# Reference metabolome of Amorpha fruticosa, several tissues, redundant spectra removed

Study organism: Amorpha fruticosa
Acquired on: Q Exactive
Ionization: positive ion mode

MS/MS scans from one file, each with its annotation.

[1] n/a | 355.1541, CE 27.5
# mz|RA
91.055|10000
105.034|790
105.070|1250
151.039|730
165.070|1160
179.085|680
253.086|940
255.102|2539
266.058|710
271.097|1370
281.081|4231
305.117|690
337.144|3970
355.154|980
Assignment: Ion formula C21H23O5+; adduct and structure open. (p = 0.99).
Assigned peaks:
355.154 C21H23O5+ (precursor)
337.144 C21H21O4+ loss of H2O
305.117 C20H17O3+ loss of CH6O2
281.081 C17H13O4+ loss of C4H10O
271.097 C16H15O4+ loss of C5H8O
255.102 C16H15O3+
253.086 C16H13O3+
179.085 C14H11+
165.070 C13H9+
151.039 C8H7O3+
105.070 C8H9+
105.034 C7H5O+
91.055 C7H7+

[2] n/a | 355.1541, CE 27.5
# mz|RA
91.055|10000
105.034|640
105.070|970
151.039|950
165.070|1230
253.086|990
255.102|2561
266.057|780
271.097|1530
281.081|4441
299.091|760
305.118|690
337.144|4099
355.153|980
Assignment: Ion formula C21H23O5+; adduct and structure open. (p = 0.99).
Assigned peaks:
355.153 C21H23O5+ (precursor)
337.144 C21H21O4+ loss of H2O
305.118 C20H17O3+ loss of CH6O2
299.091 C17H15O5+ loss of C4H8
281.081 C17H13O4+ loss of C4H10O
271.097 C16H15O4+ loss of C5H8O
255.102 C16H15O3+
253.086 C16H13O3+
165.070 C13H9+
151.039 C8H7O3+
105.070 C8H9+
105.034 C7H5O+
91.055 C7H7+

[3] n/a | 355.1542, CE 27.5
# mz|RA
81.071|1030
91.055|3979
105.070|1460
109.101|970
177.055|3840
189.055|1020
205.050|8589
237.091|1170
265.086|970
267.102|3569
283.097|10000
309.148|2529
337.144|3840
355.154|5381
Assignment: Ion formula C21H23O5+; adduct and structure open. (p = 1.00).
Assigned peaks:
355.154 C21H23O5+ (precursor)
337.144 C21H21O4+ loss of H2O
309.148 C20H21O3+ loss of CH2O2
283.097 C17H15O4+ loss of C4H8O
267.102 C17H15O3+ loss of C4H8O2
265.086 C17H13O3+ loss of C4H10O2
237.091 C16H13O2+
205.050 C11H9O4+
189.055 C11H9O3+
177.055 C10H9O3+
109.101 C8H13+
105.070 C8H9+
91.055 C7H7+
81.071 C6H9+

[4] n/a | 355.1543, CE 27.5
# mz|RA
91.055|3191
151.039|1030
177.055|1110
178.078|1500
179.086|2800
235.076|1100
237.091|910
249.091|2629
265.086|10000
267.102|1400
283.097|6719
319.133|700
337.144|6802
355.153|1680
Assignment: Ion formula C21H23O5+; adduct and structure open. (p = 1.00).
Assigned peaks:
355.153 C21H23O5+ (precursor)
337.144 C21H21O4+ loss of H2O
319.133 C21H19O3+ loss of 2 H2O
283.097 C17H15O4+ loss of C4H8O
267.102 C17H15O3+ loss of C4H8O2
265.086 C17H13O3+ loss of C4H10O2
249.091 C17H13O2+
237.091 C16H13O2+
235.076 C16H11O2+
179.086 C14H11+
178.078 C14H10+•
177.055 C10H9O3+
151.039 C8H7O3+
91.055 C7H7+

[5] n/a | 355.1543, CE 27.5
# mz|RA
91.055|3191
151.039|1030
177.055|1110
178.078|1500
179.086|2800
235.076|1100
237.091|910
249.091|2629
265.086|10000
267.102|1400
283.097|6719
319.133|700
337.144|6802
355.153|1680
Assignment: Ion formula C21H23O5+; adduct and structure open. (p = 1.00).
Assigned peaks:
355.153 C21H23O5+ (precursor)
337.144 C21H21O4+ loss of H2O
319.133 C21H19O3+ loss of 2 H2O
283.097 C17H15O4+ loss of C4H8O
267.102 C17H15O3+ loss of C4H8O2
265.086 C17H13O3+ loss of C4H10O2
249.091 C17H13O2+
237.091 C16H13O2+
235.076 C16H11O2+
179.086 C14H11+
178.078 C14H10+•
177.055 C10H9O3+
151.039 C8H7O3+
91.055 C7H7+

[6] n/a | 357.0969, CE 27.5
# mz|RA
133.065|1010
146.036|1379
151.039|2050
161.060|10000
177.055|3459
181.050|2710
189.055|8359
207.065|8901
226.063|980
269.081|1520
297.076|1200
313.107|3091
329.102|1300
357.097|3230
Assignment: Likely formula C19H16O7 ([M+H]+, ion C19H17O7+). (p = 0.84).
Assigned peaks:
357.097 C19H17O7+ (precursor)
329.102 C18H17O6+ loss of CO
313.107 C18H17O5+ loss of CO2
297.076 C17H13O5+ loss of C2H4O2
269.081 C16H13O4+ loss of C3H4O3
207.065 C11H11O4+
189.055 C11H9O3+
181.050 C9H9O4+
177.055 C10H9O3+
161.060 C10H9O2+
151.039 C8H7O3+
146.036 C9H6O2+•
133.065 C9H9O+
Candidates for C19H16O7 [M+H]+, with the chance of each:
COc1ccc(O)c(C(=O)OCc2cc(=O)oc3cc(OC)ccc23)c1: 21%
COc1ccc(C(=O)OCc2cc(=O)oc3cc(OC)ccc23)c(O)c1: 8%
COc1ccc2c(COC(=O)c3cccc(OC)c3O)cc(=O)oc2c1: 4%
other: 67%

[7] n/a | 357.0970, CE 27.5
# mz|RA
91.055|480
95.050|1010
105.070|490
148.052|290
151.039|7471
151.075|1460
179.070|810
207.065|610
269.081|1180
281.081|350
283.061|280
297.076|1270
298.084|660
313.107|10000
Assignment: Likely formula C19H16O7 ([M+H]+, ion C19H17O7+). (p = 0.72).
Assigned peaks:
313.107 C18H17O5+ loss of CO2
297.076 C17H13O5+ loss of C2H4O2
269.081 C16H13O4+ loss of C3H4O3
207.065 C11H11O4+
179.070 C10H11O3+
151.075 C9H11O2+
151.039 C8H7O3+
105.070 C8H9+
95.050 C6H7O+
91.055 C7H7+
Candidates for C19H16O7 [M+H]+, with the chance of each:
COc1ccc2c(c1)OC1C(=O)OC1(c1ccc(OC)cc1OC)C2=O: 16%
other: 84%

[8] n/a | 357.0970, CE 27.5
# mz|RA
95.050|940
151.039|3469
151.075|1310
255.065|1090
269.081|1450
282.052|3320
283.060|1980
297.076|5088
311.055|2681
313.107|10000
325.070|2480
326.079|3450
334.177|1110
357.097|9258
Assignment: Ion formula C19H17O7+; adduct and structure open. (p = 0.99).
Assigned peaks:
357.097 C19H17O7+ (precursor)
326.079 C18H14O6+•
325.070 C18H13O6+ loss of CH4O
313.107 C18H17O5+ loss of CO2
311.055 C17H11O6+ loss of C2H6O
297.076 C17H13O5+ loss of C2H4O2
283.060 C16H11O5+ loss of C3H6O2
282.052 C16H10O5+•
269.081 C16H13O4+ loss of C3H4O3
255.065 C15H11O4+
151.075 C9H11O2+
151.039 C8H7O3+
95.050 C6H7O+

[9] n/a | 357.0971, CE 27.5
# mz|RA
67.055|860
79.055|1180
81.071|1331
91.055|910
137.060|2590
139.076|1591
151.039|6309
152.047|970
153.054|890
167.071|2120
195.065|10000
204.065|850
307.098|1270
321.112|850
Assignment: Likely formula C19H16O7 ([M+H]+, ion C19H17O7+). (p = 0.81).
Assigned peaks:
195.065 C10H11O4+
167.071 C9H11O3+
153.054 C8H9O3+
151.039 C8H7O3+
139.076 C8H11O2+
137.060 C8H9O2+
91.055 C7H7+
81.071 C6H9+
79.055 C6H7+
67.055 C5H7+

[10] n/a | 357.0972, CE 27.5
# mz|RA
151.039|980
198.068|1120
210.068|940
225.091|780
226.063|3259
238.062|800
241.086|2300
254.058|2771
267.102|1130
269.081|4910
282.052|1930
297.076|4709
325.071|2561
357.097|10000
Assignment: Likely formula C19H16O7 ([M+H]+, ion C19H17O7+). (p = 0.84).
Assigned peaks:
357.097 C19H17O7+ (precursor)
325.071 C18H13O6+ loss of CH4O
297.076 C17H13O5+ loss of C2H4O2
282.052 C16H10O5+•
269.081 C16H13O4+ loss of C3H4O3
267.102 C17H15O3+ loss of C2H2O4
254.058 C15H10O4+•
241.086 C15H13O3+
238.062 C15H10O3+•
226.063 C14H10O3+•
225.091 C15H13O2+
210.068 C14H10O2+•
198.068 C13H10O2+•
151.039 C8H7O3+
Candidates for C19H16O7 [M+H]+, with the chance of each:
COC(=O)c1oc2cc(OC)ccc2c(=O)c1-c1ccc(OC)cc1O (in silico): 13%
other: 87%

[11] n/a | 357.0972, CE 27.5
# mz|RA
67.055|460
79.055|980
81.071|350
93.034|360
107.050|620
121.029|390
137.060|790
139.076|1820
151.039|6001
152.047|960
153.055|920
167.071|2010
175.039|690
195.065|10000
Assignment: Likely formula C19H16O7 ([M+H]+, ion C19H17O7+). (p = 0.82).
Assigned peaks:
195.065 C10H11O4+
175.039 C10H7O3+
167.071 C9H11O3+
153.055 C8H9O3+
151.039 C8H7O3+
139.076 C8H11O2+
137.060 C8H9O2+
107.050 C7H7O+
79.055 C6H7+
67.055 C5H7+

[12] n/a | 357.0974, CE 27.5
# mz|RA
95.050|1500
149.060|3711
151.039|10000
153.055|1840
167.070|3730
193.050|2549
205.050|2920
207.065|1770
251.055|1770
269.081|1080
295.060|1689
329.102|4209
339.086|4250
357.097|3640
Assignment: Ion formula C19H17O7+; adduct and structure open. (p = 0.98).
Assigned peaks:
357.097 C19H17O7+ (precursor)
339.086 C19H15O6+ loss of H2O
329.102 C18H17O6+ loss of CO
295.060 C17H11O5+ loss of C2H6O2
269.081 C16H13O4+ loss of C3H4O3
251.055 C12H11O6+
207.065 C11H11O4+
205.050 C11H9O4+
193.050 C10H9O4+
167.070 C9H11O3+
153.055 C8H9O3+
151.039 C8H7O3+
149.060 C9H9O2+
95.050 C6H7O+

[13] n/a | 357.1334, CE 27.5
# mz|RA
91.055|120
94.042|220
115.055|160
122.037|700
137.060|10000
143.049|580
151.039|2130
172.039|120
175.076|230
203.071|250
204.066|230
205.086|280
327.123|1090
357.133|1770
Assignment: Ion formula C20H21O6+; adduct and structure open. (p = 1.00).
Assigned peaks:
357.133 C20H21O6+ (precursor)
327.123 C19H19O5+ loss of CH2O
151.039 C8H7O3+
143.049 C10H7O+
137.060 C8H9O2+
Candidates, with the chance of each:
Pluviatilol, COc1cc(C2OCC3C(c4ccc5c(c4)OCO5)OCC23)ccc1O as [M+H]+: 30%
6-hydroxypinoresinol, COc1cc(C2OCC3C2COC3(O)c2ccc(O)c(OC)c2)ccc1O as [M+H-H2O]+: 22%
4alpha-hydroxypinoresinol, COc1cc(C2OC(O)C3C(c4ccc(O)c(OC)c4)OCC23)ccc1O as [M+H-H2O]+: 8%
COc1cc(C2OCC3(OC3c3ccc(O)c(OC)c3)C2CO)ccc1O as [M+H-H2O]+: 5%
other: 35%

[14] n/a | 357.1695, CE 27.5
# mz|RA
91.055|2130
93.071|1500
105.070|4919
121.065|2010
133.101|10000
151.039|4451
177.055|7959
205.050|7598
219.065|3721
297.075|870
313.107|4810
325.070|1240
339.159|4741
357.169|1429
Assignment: Best ion formula, uncertain: C21H25O5+. (p = 0.87).
Assigned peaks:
357.169 C21H25O5+ (precursor)
339.159 C21H23O4+ loss of H2O
313.107 C18H17O5+ loss of C3H8
219.065 C12H11O4+
205.050 C11H9O4+
177.055 C10H9O3+
151.039 C8H7O3+
133.101 C10H13+
121.065 C8H9O+
105.070 C8H9+
93.071 C7H9+
91.055 C7H7+

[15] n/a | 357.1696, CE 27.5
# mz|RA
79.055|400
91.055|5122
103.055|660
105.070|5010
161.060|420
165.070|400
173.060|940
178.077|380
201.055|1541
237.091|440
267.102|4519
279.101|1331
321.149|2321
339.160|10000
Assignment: Likely formula C21H24O5 ([M+H]+, ion C21H25O5+). (p = 0.84).
Assigned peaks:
339.160 C21H23O4+ loss of H2O
321.149 C21H21O3+ loss of 2 H2O
279.101 C18H15O3+ loss of C3H10O2
267.102 C17H15O3+ loss of C4H10O2
237.091 C16H13O2+
201.055 C12H9O3+
173.060 C11H9O2+
165.070 C13H9+
161.060 C10H9O2+
105.070 C8H9+
103.055 C8H7+
91.055 C7H7+
79.055 C6H7+

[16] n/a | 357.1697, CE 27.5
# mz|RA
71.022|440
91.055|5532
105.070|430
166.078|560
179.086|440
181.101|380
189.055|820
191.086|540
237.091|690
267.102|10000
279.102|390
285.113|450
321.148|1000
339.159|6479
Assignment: Likely formula C21H24O5 ([M+H]+, ion C21H25O5+). (p = 0.87).
Assigned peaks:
339.159 C21H23O4+ loss of H2O
321.148 C21H21O3+ loss of 2 H2O
285.113 C17H17O4+ loss of C4H8O
267.102 C17H15O3+ loss of C4H10O2
237.091 C16H13O2+
191.086 C15H11+
189.055 C11H9O3+
179.086 C14H11+
105.070 C8H9+
91.055 C7H7+

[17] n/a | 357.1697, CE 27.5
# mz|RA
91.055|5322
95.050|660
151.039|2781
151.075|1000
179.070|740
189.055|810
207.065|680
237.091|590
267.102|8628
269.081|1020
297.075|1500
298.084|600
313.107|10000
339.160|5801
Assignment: Ion formula C21H25O5+; adduct and structure open. Likely class: Stilbenes. (p = 1.00).
Assigned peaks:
339.160 C21H23O4+ loss of H2O
313.107 C18H17O5+ loss of C3H8
269.081 C16H13O4+ loss of C5H12O
267.102 C17H15O3+ loss of C4H10O2
237.091 C16H13O2+
207.065 C11H11O4+
189.055 C11H9O3+
179.070 C10H11O3+
151.075 C9H11O2+
151.039 C8H7O3+
95.050 C6H7O+
91.055 C7H7+

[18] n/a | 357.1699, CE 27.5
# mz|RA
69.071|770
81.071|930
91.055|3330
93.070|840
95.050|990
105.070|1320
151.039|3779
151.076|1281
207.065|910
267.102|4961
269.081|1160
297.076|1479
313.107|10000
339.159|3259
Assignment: Formula only (level 4): ion C21H25O5+; adduct uncertain.
Assigned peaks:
339.159 C21H23O4+ loss of H2O
313.107 C18H17O5+ loss of C3H8
269.081 C16H13O4+ loss of C5H12O
267.102 C17H15O3+ loss of C4H10O2
207.065 C11H11O4+
151.076 C9H11O2+
151.039 C8H7O3+
105.070 C8H9+
95.050 C6H7O+
93.070 C7H9+
91.055 C7H7+
81.071 C6H9+
69.071 C5H9+

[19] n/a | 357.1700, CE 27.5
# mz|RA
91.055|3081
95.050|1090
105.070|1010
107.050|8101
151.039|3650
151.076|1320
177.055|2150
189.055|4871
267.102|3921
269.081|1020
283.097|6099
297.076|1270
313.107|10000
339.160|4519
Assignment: Ion formula C21H25O5+; adduct and structure open. (p = 0.99).
Assigned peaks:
339.160 C21H23O4+ loss of H2O
313.107 C18H17O5+ loss of C3H8
283.097 C17H15O4+ loss of C4H10O
269.081 C16H13O4+ loss of C5H12O
267.102 C17H15O3+ loss of C4H10O2
189.055 C11H9O3+
177.055 C10H9O3+
151.076 C9H11O2+
151.039 C8H7O3+
107.050 C7H7O+
105.070 C8H9+
95.050 C6H7O+
91.055 C7H7+

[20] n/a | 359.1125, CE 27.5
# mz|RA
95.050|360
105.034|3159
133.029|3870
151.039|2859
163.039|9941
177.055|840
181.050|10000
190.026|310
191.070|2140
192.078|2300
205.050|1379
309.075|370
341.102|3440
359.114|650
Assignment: Ion formula C19H19O7+; adduct and structure open. (p = 1.00).
Assigned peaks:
359.114 C19H19O7+ (precursor)
341.102 C19H17O6+ loss of H2O
205.050 C11H9O4+
192.078 C11H12O3+•
191.070 C11H11O3+
181.050 C9H9O4+
177.055 C10H9O3+
163.039 C9H7O3+
151.039 C8H7O3+
133.029 C8H5O2+
105.034 C7H5O+

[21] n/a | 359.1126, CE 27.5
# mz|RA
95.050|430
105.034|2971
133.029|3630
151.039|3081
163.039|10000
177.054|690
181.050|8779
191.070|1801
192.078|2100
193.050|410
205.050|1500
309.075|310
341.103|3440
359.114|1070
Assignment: Ion formula C19H19O7+; adduct and structure open. (p = 1.00).
Assigned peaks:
359.114 C19H19O7+ (precursor)
341.103 C19H17O6+ loss of H2O
205.050 C11H9O4+
193.050 C10H9O4+
192.078 C11H12O3+•
191.070 C11H11O3+
181.050 C9H9O4+
177.054 C10H9O3+
163.039 C9H7O3+
151.039 C8H7O3+
133.029 C8H5O2+
105.034 C7H5O+
95.050 C6H7O+

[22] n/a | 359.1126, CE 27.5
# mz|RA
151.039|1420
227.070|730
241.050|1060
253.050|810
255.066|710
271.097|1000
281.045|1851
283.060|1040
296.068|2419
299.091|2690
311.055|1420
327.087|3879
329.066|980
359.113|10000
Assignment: Likely formula C19H18O7 ([M+H]+, ion C19H19O7+). (p = 0.97).
Assigned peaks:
359.113 C19H19O7+ (precursor)
329.066 C17H13O7+ loss of C2H6
327.087 C18H15O6+ loss of CH4O
311.055 C17H11O6+ loss of C2H8O
299.091 C17H15O5+ loss of C2H4O2
296.068 C17H12O5+•
283.060 C16H11O5+ loss of C3H8O2
281.045 C16H9O5+ loss of C3H10O2
271.097 C16H15O4+ loss of C3H4O3
255.066 C15H11O4+
253.050 C15H9O4+
241.050 C14H9O4+
227.070 C14H11O3+
151.039 C8H7O3+
Candidates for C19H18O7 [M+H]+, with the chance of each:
COc1ccc2c(=O)c(-c3cc(OC)c(OC)c(O)c3OC)coc2c1 (in silico): 7%
COc1ccc2c(=O)c(-c3cc(OC)c(OC)c(OC)c3O)coc2c1 (in silico): 4%
other: 89%

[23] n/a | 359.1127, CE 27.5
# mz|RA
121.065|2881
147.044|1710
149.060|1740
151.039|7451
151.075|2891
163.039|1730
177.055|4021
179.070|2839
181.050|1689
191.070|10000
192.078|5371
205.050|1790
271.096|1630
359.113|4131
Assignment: Likely formula C19H18O7 ([M+H]+, ion C19H19O7+). (p = 0.84).
Assigned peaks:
359.113 C19H19O7+ (precursor)
271.096 C16H15O4+ loss of C3H4O3
205.050 C11H9O4+
192.078 C11H12O3+•
191.070 C11H11O3+
181.050 C9H9O4+
179.070 C10H11O3+
177.055 C10H9O3+
163.039 C9H7O3+
151.075 C9H11O2+
151.039 C8H7O3+
149.060 C9H9O2+
147.044 C9H7O2+
121.065 C8H9O+

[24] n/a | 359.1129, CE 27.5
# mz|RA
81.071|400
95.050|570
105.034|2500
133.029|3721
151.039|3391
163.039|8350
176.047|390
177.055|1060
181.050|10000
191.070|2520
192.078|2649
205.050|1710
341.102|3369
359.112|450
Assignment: Ion formula C19H19O7+; adduct and structure open. (p = 1.00).
Assigned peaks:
359.112 C19H19O7+ (precursor)
341.102 C19H17O6+ loss of H2O
205.050 C11H9O4+
192.078 C11H12O3+•
191.070 C11H11O3+
181.050 C9H9O4+
177.055 C10H9O3+
163.039 C9H7O3+
151.039 C8H7O3+
133.029 C8H5O2+
105.034 C7H5O+
95.050 C6H7O+
81.071 C6H9+

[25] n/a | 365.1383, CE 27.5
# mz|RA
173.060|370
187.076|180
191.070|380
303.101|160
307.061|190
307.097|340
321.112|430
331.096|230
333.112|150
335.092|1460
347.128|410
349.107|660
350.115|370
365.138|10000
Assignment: Ion formula C22H21O5+; adduct and structure open. (p = 1.00).
Assigned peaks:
365.138 C22H21O5+ (precursor)
350.115 C21H18O5+•
349.107 C21H17O5+ loss of CH4
347.128 C22H19O4+ loss of H2O
335.092 C20H15O5+ loss of C2H6
333.112 C21H17O4+ loss of CH4O
331.096 C21H15O4+ loss of CH6O
321.112 C20H17O4+ loss of C2H4O
307.097 C19H15O4+ loss of C3H6O
307.061 C18H11O5+ loss of C4H10
191.070 C11H11O3+
187.076 C12H11O2+
173.060 C11H9O2+

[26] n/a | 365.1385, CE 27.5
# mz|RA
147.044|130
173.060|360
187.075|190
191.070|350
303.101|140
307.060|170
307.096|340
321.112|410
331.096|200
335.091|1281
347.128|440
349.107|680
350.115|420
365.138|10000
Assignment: Ion formula C22H21O5+; adduct and structure open. (p = 1.00).
Assigned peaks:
365.138 C22H21O5+ (precursor)
350.115 C21H18O5+•
349.107 C21H17O5+ loss of CH4
347.128 C22H19O4+ loss of H2O
335.091 C20H15O5+ loss of C2H6
331.096 C21H15O4+ loss of CH6O
307.096 C19H15O4+ loss of C3H6O
307.060 C18H11O5+ loss of C4H10
303.101 C20H15O3+ loss of C2H6O2
191.070 C11H11O3+
187.075 C12H11O2+
173.060 C11H9O2+
147.044 C9H7O2+

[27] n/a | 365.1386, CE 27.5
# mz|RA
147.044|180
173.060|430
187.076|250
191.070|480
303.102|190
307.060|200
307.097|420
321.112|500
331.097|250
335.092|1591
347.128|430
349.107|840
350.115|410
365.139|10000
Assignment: Ion formula C22H21O5+; adduct and structure open. (p = 1.00).
Assigned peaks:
365.139 C22H21O5+ (precursor)
350.115 C21H18O5+•
349.107 C21H17O5+ loss of CH4
347.128 C22H19O4+ loss of H2O
335.092 C20H15O5+ loss of C2H6
331.097 C21H15O4+ loss of CH6O
321.112 C20H17O4+ loss of C2H4O
307.097 C19H15O4+ loss of C3H6O
307.060 C18H11O5+ loss of C4H10
303.102 C20H15O3+ loss of C2H6O2
191.070 C11H11O3+
187.076 C12H11O2+
173.060 C11H9O2+
147.044 C9H7O2+

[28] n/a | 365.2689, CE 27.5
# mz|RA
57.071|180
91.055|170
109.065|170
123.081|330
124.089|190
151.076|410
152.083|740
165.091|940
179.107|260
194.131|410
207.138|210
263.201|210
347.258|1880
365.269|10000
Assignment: Ion formula C22H37O4+; adduct and structure open. (p = 1.00).
Assigned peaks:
365.269 C22H37O4+ (precursor)
347.258 C22H35O3+ loss of H2O
263.201 C17H27O2+
207.138 C13H19O2+
194.131 C12H18O2+•
179.107 C11H15O2+
165.091 C10H13O2+
152.083 C9H12O2+•
151.076 C9H11O2+
123.081 C8H11O+
109.065 C7H9O+
91.055 C7H7+
57.071 C4H9+

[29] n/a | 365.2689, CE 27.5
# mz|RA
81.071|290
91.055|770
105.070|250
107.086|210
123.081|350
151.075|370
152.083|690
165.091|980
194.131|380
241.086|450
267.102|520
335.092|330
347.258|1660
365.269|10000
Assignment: Ion formula C22H37O4+; adduct and structure open. (p = 1.00).
Assigned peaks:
365.269 C22H37O4+ (precursor)
347.258 C22H35O3+ loss of H2O
194.131 C12H18O2+•
165.091 C10H13O2+
152.083 C9H12O2+•
151.075 C9H11O2+
123.081 C8H11O+
107.086 C8H11+
105.070 C8H9+
91.055 C7H7+
81.071 C6H9+

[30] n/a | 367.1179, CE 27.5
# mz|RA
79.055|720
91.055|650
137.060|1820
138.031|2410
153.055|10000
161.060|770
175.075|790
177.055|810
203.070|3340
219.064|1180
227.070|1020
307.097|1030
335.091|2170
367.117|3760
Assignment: Ion formula C21H19O6+; adduct and structure open. (p = 0.97).
Assigned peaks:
367.117 C21H19O6+ (precursor)
335.091 C20H15O5+ loss of CH4O
307.097 C19H15O4+ loss of C2H4O2
227.070 C14H11O3+
203.070 C12H11O3+
177.055 C10H9O3+
175.075 C11H11O2+
161.060 C10H9O2+
153.055 C8H9O3+
138.031 C7H6O3+•
137.060 C8H9O2+
91.055 C7H7+
79.055 C6H7+
